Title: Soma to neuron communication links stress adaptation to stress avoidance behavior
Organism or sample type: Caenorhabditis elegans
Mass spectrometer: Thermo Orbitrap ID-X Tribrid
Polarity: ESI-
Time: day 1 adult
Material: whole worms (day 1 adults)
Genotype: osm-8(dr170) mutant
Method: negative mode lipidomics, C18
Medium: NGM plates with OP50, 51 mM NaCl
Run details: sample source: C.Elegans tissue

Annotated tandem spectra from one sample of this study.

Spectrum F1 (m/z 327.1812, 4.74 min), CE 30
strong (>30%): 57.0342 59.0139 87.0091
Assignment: Composition C17H27O6-; not identified further.
Peak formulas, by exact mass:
57.0342 = C3H5O-
59.0139 = C2H3O2-
87.0091 = C3H3O3-

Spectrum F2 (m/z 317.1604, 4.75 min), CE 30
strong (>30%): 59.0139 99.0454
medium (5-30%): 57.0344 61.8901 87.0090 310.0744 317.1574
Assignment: Composition C15H25O7-; not identified further.
Peak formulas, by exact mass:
57.0344 = C3H5O-
59.0139 = C2H3O2-
87.0090 = C3H3O3-
99.0454 = C5H7O2-
317.1574 = precursor

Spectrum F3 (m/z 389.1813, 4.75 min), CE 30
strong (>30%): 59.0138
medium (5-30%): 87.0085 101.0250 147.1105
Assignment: Composition C18H29O9-; not identified further.
Peak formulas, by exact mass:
59.0138 = C2H3O2-
87.0085 = C3H3O3-
101.0250 = C4H5O3-

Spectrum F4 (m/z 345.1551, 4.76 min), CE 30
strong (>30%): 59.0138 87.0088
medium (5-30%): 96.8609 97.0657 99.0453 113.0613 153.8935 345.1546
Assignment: Composition C16H25O8-; not identified further.
Peak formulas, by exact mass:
59.0138 = C2H3O2-
87.0088 = C3H3O3-
97.0657 = C6H9O-
99.0453 = C5H7O2-
113.0613 = C6H9O2-
345.1546 = precursor

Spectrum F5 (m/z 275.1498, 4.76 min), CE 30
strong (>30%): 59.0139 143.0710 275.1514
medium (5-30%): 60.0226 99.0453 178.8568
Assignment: Composition C13H23O6-; not identified further.
Peak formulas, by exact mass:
59.0139 = C2H3O2-
99.0453 = C5H7O2- (C8H16O4 lost)
143.0710 = C7H11O3- (C6H12O3 lost)
275.1514 = precursor

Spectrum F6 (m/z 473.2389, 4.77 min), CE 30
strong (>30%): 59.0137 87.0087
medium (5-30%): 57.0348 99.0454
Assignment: Composition C23H37O10-; not identified further.
Peak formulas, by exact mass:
57.0348 = C3H5O-
59.0137 = C2H3O2-
87.0087 = C3H3O3-
99.0454 = C5H7O2-

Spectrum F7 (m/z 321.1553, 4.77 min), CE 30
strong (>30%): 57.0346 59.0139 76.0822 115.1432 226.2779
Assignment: Composition C14H25O8-; not identified further.
Peak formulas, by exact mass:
57.0346 = C3H5O-
59.0139 = C2H3O2-

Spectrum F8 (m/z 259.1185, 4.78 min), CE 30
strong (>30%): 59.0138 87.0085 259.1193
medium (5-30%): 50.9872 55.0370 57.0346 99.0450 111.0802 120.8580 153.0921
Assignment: Composition C12H19O6-; not identified further.
Peak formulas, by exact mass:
57.0346 = C3H5O-
59.0138 = C2H3O2-
87.0085 = C3H3O3- (C9H16O3 lost)
99.0450 = C5H7O2- (C7H12O4 lost)
153.0921 = C9H13O2- (C3H6O4 lost)
259.1193 = precursor

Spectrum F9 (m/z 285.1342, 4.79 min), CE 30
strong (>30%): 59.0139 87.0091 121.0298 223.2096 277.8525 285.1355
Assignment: Composition C14H21O6-; not identified further.
Peak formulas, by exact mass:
59.0139 = C2H3O2-
87.0091 = C3H3O3- (C11H18O3 lost)
121.0298 = C7H5O2- (C7H16O4 lost)
285.1355 = precursor

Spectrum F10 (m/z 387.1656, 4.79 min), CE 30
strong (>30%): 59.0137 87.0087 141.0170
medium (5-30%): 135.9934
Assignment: Composition C18H27O9-; not identified further.
Peak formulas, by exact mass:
59.0137 = C2H3O2-
87.0087 = C3H3O3-

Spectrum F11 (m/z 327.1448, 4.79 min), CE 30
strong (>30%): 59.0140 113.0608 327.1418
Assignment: Composition C16H23O7-; not identified further. Another ion of the same compound would help confirm this.
Peak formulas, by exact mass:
59.0140 = C2H3O2-
113.0608 = C6H9O2-
327.1418 = precursor

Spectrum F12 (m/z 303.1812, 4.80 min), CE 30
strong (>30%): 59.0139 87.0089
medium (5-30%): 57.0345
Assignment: Composition C15H27O6-; not identified further.
Peak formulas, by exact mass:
57.0345 = C3H5O-
59.0139 = C2H3O2-
87.0089 = C3H3O3-
